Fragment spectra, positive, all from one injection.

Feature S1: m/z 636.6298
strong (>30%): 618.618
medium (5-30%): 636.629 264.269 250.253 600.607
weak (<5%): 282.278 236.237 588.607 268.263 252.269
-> Composition C41H82NO3+; not identified further. Estimated probability 1.00. Observed at 8.7 min.
Peak assignments: 636.629 C41H82NO3+ (precursor); 618.618 C41H80NO2+ loss of H2O; 600.607 C41H78NO+ loss of 2 H2O; 282.278 C18H36NO+; 264.269 C18H34N+; 250.253 C17H32N+

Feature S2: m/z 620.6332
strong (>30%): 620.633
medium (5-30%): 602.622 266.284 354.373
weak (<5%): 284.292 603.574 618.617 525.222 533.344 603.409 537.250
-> Composition C41H82NO2+; not identified further. Estimated probability 1.00. Observed at 8.8 min.
Peak assignments: 620.633 C41H82NO2+ (precursor); 602.622 C41H80NO+ loss of H2O; 354.373 C23H48NO+; 266.284 C18H36N+

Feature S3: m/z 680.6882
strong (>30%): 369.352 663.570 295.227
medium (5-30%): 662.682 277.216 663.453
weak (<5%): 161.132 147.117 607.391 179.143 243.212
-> Ion C44H90NO3+, likely [M+H]+ of C44H89NO3; structure open. Likely class: Sphingolipids. Estimated probability 0.98. Observed at 9.4 min.
Peak assignments: 662.682 C44H88NO2+ loss of H2O; 369.352 C27H45+

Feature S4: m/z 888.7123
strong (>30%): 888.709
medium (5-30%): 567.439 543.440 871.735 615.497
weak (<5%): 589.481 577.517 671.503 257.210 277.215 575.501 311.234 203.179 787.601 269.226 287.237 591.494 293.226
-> Lipid: TG 54:10 (C57H90O6, [M+NH4]+). Observed at 9.4 min.
Peak assignments: 888.709 C57H94NO6+ (precursor); 671.503 C45H67O4+; 615.497 C39H67O5+; 589.481 C37H65O5+; 543.440 C35H59O4+; 287.237 C20H31O+; 269.226 C20H29+; 257.210 C15H29O3+; 203.179 C15H23+

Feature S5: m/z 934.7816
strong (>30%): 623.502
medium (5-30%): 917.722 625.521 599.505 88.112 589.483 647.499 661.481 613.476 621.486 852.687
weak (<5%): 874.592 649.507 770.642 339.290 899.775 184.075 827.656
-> Precursor ion composition C60H104NO6+; no structure assigned. Observed at 9.6 min.
Peak assignments: 625.521 C41H69O4+; 623.502 C41H67O4+; 621.486 C41H65O4+; 599.505 C39H67O4+; 589.483 C37H65O5+; 88.112 C5H14N+

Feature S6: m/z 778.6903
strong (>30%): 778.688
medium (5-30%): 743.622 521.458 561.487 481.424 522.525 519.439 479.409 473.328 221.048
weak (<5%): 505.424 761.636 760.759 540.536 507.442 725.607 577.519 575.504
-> Precursor ion composition C48H92NO6+; no structure assigned. Observed at 9.7 min.
Peak assignments: 778.688 C48H92NO6+ (precursor); 577.519 C37H69O4+; 575.504 C37H67O4+; 561.487 C36H65O4+; 540.536 C34H70NO3+; 522.525 C34H68NO2+; 521.458 C33H61O4+; 519.439 C33H59O4+; 507.442 C32H59O4+; 505.424 C32H57O4+; 481.424 C30H57O4+; 479.409 C30H55O4+

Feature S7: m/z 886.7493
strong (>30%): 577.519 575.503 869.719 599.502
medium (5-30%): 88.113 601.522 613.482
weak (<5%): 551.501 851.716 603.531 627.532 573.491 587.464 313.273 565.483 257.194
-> Composition C55H100NO7+; not identified further. Likely class: Glycerolipids. Estimated probability 0.98. Observed at 9.8 min.
Peak assignments: 613.482 C39H65O5+; 601.522 C39H69O4+; 599.502 C39H67O4+; 577.519 C37H69O4+; 575.503 C37H67O4+

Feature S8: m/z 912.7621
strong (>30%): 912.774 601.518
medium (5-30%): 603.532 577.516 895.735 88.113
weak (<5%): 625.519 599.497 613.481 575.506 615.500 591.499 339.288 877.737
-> Composition C57H102NO7+; not identified further. Estimated probability 0.99. Observed at 9.8 min.
Peak assignments: 912.774 C57H102NO7+ (precursor); 625.519 C41H69O4+; 615.500 C39H67O5+; 613.481 C39H65O5+; 603.532 C39H71O4+; 601.518 C39H69O4+; 575.506 C37H67O4+

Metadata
Organism or sample type: Homo sapiens
Clinical group: Sudden Infant Death Syndrome
Method: positive mode
Material: postmortem serum
Title: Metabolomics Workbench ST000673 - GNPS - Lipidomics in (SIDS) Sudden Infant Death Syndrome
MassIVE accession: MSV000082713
